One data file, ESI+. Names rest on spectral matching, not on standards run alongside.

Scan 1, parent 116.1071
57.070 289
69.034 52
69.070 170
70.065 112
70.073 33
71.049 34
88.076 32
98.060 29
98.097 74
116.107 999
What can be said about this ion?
The ion is C6H14NO+. Elutes at 108 s.
Peak assignments: 57.070 C4H9+ (C2H5NO lost) | 69.070 C5H9+ (CH5NO lost) | 70.065 C4H8N+ (C2H6O lost) | 71.049 C4H7O+ (C2H7N lost) | 88.076 C4H10NO+ (C2H4 lost) | 98.097 C6H12N+ (H2O lost) | 116.107 precursor

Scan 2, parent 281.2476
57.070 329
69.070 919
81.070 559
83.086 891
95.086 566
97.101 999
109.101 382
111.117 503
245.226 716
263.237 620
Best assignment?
Lipid FA 18:2 (C18H32O2, [M+H]+), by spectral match. Elutes at 108 s.
Peak assignments: 57.070 C4H9+ | 69.070 C5H9+ | 81.070 C6H9+ | 83.086 C6H11+ | 95.086 C7H11+ | 97.101 C7H13+ | 109.101 C8H13+ | 111.117 C8H15+ | 245.226 C18H29+ (2 H2O lost) | 263.237 C18H31O+ (H2O lost)

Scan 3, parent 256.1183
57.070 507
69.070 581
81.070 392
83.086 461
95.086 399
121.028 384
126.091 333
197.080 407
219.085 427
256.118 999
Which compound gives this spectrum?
The ion is C12H18NO5+. Elutes at 112 s.
Peak assignments: 57.070 C4H9+ | 69.070 C5H9+ | 81.070 C6H9+ | 83.086 C6H11+ | 95.086 C7H11+ | 121.028 C7H5O2+ | 197.080 C10H13O4+ (C2H5NO lost) | 256.118 precursor

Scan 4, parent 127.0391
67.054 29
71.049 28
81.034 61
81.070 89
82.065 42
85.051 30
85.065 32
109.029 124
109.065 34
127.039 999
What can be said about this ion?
The ion is C6H7O3+. Elutes at 117 s.
Peak assignments: 71.049 C4H7O+ (C2O2 lost) | 81.034 C5H5O+ (CH2O2 lost) | 109.029 C6H5O2+ (H2O lost) | 127.039 precursor

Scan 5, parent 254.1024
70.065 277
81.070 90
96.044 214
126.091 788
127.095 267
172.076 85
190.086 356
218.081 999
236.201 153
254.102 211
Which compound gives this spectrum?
Likely formula C12H15NO5 ([M+H]+, ion C12H16NO5+). Elutes at 118 s.
Peak assignments: 70.065 C4H8N+ | 81.070 C6H9+ | 96.044 C5H6NO+ | 126.091 C7H12NO+ | 172.076 C11H10NO+ (CH6O4 lost) | 190.086 C11H12NO2+ (CH2O2 + H2O lost) | 218.081 C12H12NO3+ (2 H2O lost) | 254.102 precursor

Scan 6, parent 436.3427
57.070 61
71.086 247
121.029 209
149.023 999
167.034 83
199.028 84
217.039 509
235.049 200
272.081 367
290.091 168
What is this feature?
Likely formula C26H42O4 ([M+NH4]+, ion C26H46NO4+). Likely class: Benzene and substituted derivatives. Elutes at 122 s.
Peak assignments: 57.070 C4H9+ | 71.086 C5H11+ | 121.029 C7H5O2+ | 149.023 C8H5O3+ | 167.034 C8H7O4+
Ranked candidates for C26H42O4 [M+NH4]+: Di(2,6-dimethyl-4-heptyl) phthalate, CC(C)CC(CC(C)C)OC(=O)c1ccccc1C(=O)OC(CC(C)C)CC(C)C 5% | Dinonyl phthalate, CCCCCCCCCOC(=O)c1ccccc1C(=O)OCCCCCCCCC 5% | none of these 90%

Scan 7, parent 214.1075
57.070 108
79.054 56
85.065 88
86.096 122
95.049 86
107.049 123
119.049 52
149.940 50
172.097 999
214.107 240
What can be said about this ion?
The ion is C10H16NO4+. Elutes at 123 s.
Peak assignments: 57.070 C4H9+ | 79.054 C6H7+ | 85.065 C5H9O+ | 95.049 C6H7O+ | 107.049 C7H7O+ | 119.049 C8H7O+ (C2H9NO3 lost) | 172.097 C8H14NO3+ (C2H2O lost) | 214.107 precursor

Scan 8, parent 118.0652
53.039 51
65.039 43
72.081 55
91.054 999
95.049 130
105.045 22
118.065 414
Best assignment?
The ion is C8H8N+. Elutes at 124 s.
Peak assignments: 53.039 C4H5+ (C4H3N lost) | 65.039 C5H5+ (C3H3N lost) | 91.054 C7H7+ (HCN lost) | 118.065 precursor

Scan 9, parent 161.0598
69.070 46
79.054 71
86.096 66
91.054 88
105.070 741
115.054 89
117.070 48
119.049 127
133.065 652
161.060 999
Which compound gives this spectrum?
The ion is C10H9O2+. Elutes at 124 s.
Peak assignments: 79.054 C6H7+ (C4H2O2 lost) | 91.054 C7H7+ (C3H2O2 lost) | 105.070 C8H9+ (C2O2 lost) | 115.054 C9H7+ (CH2O2 lost) | 117.070 C9H9+ (CO2 lost) | 119.049 C8H7O+ (C2H2O lost) | 133.065 C9H9O+ (CO lost) | 161.060 precursor

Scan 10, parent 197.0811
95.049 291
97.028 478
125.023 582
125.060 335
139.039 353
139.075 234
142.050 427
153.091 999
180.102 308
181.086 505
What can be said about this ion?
The ion is C10H13O4+. Elutes at 125 s.
Peak assignments: 95.049 C6H7O+ | 97.028 C5H5O2+ | 125.023 C6H5O3+ (C4H8O lost) | 125.060 C7H9O2+ (C3H4O2 lost) | 139.039 C7H7O3+ (C3H6O lost) | 139.075 C8H11O2+ (C2H2O2 lost) | 153.091 C9H13O2+ (CO2 lost)

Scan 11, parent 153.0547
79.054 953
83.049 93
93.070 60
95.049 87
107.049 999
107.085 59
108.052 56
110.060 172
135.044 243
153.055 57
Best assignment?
Likely formula C8H8O3 ([M+H]+, ion C8H9O3+). Elutes at 125 s.
Peak assignments: 79.054 C6H7+ (C2H2O3 lost) | 83.049 C5H7O+ (C3H2O2 lost) | 95.049 C6H7O+ (C2H2O2 lost) | 107.049 C7H7O+ (CH2O2 lost) | 135.044 C8H7O2+ (H2O lost) | 153.055 precursor
Ranked candidates for C8H8O3 [M+H]+: 6,8a-dihydro-4aH-pyrano[3,2-b]pyran-2-one, O=C1C=CC2OCC=CC2O1 6% | CC1OC1C=C1C=CC(=O)O1 (in silico) 6% | 5-[(E)-4-hydroxybut-2-enylidene]furan-2-one, O=C1C=CC(=CC=CCO)O1 3% | none of these 85%

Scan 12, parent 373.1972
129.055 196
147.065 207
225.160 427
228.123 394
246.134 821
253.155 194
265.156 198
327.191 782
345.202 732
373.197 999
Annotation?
The ion is C17H29N2O7+. Elutes at 127 s.
Peak assignments: 129.055 C6H9O3+ | 147.065 C6H11O4+ | 225.160 C12H21N2O2+ | 228.123 C11H18NO4+ | 246.134 C11H20NO5+ | 253.155 C13H21N2O3+ | 265.156 C14H21N2O3+ | 327.191 C16H27N2O5+ (CH2O2 lost) | 345.202 C16H29N2O6+ (CO lost) | 373.197 precursor

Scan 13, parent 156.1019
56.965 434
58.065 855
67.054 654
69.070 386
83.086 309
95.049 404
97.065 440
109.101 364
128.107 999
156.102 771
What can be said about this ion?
The ion is C8H14NO2+. Elutes at 128 s.
Peak assignments: 67.054 C5H7+ (C3H7NO2 lost) | 69.070 C5H9+ (C3H5NO2 lost) | 83.086 C6H11+ (C2H3NO2 lost) | 95.049 C6H7O+ (C2H7NO lost) | 97.065 C6H9O+ (C2H5NO lost) | 156.102 precursor

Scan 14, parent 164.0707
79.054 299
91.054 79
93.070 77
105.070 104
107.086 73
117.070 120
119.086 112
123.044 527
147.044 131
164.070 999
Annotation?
Ion formula probably C9H10NO2+. Elutes at 129 s.
Peak assignments: 79.054 C6H7+ (C3H3NO2 lost) | 91.054 C7H7+ (C2H3NO2 lost) | 93.070 C7H9+ (C2HNO2 lost) | 105.070 C8H9+ (CHNO2 lost) | 123.044 C7H7O2+ (C2H3N lost) | 147.044 C9H7O2+ (NH3 lost) | 164.070 precursor

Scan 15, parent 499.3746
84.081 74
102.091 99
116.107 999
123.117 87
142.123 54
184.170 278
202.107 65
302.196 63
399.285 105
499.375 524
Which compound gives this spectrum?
Likely formula C27H50N2O6 ([M+H]+, ion C27H51N2O6+). Elutes at 132 s.
Peak assignments: 84.081 C5H10N+ | 102.091 C5H12NO+ | 116.107 C6H14NO+ | 123.117 C9H15+ | 142.123 C8H16NO+ | 184.170 C11H22NO+ | 202.107 C9H16NO4+ | 302.196 C15H28NO5+ | 399.285 C21H39N2O5+ | 499.375 precursor

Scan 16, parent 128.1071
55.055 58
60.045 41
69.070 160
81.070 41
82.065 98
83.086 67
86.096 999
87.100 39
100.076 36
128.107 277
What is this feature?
The ion is C7H14NO+. Elutes at 133 s.
Peak assignments: 55.055 C4H7+ (C3H7NO lost) | 60.045 C2H6NO+ (C5H8 lost) | 69.070 C5H9+ (C2H5NO lost) | 81.070 C6H9+ (CH5NO lost) | 82.065 C5H8N+ (C2H6O lost) | 83.086 C6H11+ (CH3NO lost) | 86.096 C5H12N+ (C2H2O lost) | 128.107 precursor
Ranked candidates: 3-Amino-5-methylhexanoic acid, CC(C)CC(N)CC(=O)O as [M+H-H2O]+ 24% | 4-butylazetidin-2-one, CCCCC1CC(=O)N1 as [M+H]+ 5% | 3-Amino-4-methylhexanoic acid, CCC(C)C(N)CC(=O)O as [M+H-H2O]+ 4% | 4-(2-methylpropyl)azetidin-2-one, CC(C)CC1CC(=O)N1 as [M+H]+ 3% | none of these 64%

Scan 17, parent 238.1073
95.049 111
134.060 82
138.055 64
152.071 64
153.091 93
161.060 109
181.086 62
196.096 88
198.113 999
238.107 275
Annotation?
The ion is C12H16NO4+. Elutes at 136 s.
Peak assignments: 95.049 C6H7O+ | 134.060 C8H8NO+ | 138.055 C7H8NO2+ | 152.071 C8H10NO2+ (C4H6O2 lost) | 153.091 C9H13O2+ (C3H3NO2 lost) | 161.060 C10H9O2+ (C2H7NO2 lost) | 181.086 C10H13O3+ (C2H3NO lost) | 196.096 C10H14NO3+ (C2H2O lost) | 238.107 precursor

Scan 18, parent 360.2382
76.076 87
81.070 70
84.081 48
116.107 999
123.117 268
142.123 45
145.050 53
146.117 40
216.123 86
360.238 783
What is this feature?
Likely formula C18H33NO6 ([M+H]+, ion C18H34NO6+). Elutes at 139 s.
Peak assignments: 76.076 C3H10NO+ | 81.070 C6H9+ | 84.081 C5H10N+ | 116.107 C6H14NO+ | 123.117 C9H15+ | 142.123 C8H16NO+ | 145.050 C6H9O4+ | 146.117 C7H16NO2+ | 216.123 C10H18NO4+ | 360.238 precursor

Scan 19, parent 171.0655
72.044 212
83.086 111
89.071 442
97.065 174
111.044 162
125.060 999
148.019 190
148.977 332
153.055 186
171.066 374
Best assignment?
Likely formula C8H10O4 ([M+H]+, ion C8H11O4+). Elutes at 142 s.
Peak assignments: 83.086 C6H11+ (C2O4 lost) | 97.065 C6H9O+ (C2H2O3 lost) | 111.044 C6H7O2+ (C2H4O2 lost) | 125.060 C7H9O2+ (CH2O2 lost) | 153.055 C8H9O3+ (H2O lost) | 171.066 precursor
Ranked candidates for C8H10O4 [M+H]+: Penicillic acid, C=C(C)C(=O)C(=CC(=O)O)OC 15% | 5-hydroxy-4-methoxy-5-prop-1-en-2-ylfuran-2-one, C=C(C)C1(O)OC(=O)C=C1OC 6% | none of these 79%

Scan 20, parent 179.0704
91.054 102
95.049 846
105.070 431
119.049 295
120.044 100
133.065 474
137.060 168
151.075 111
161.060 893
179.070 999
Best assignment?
The ion is C10H11O3+. Elutes at 146 s.
Peak assignments: 91.054 C7H7+ (C3H4O3 lost) | 95.049 C6H7O+ (C4H4O2 lost) | 105.070 C8H9+ (C2H2O3 lost) | 119.049 C8H7O+ (C2H4O2 lost) | 133.065 C9H9O+ (CH2O2 lost) | 137.060 C8H9O2+ (C2H2O lost) | 151.075 C9H11O2+ (CO lost) | 161.060 C10H9O2+ (H2O lost) | 179.070 precursor

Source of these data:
Source: Alternaria
Instrument: Q Exactive
Run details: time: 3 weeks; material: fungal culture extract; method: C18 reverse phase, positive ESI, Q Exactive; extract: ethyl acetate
Study: Chemical and Genetic Fungal Diversity
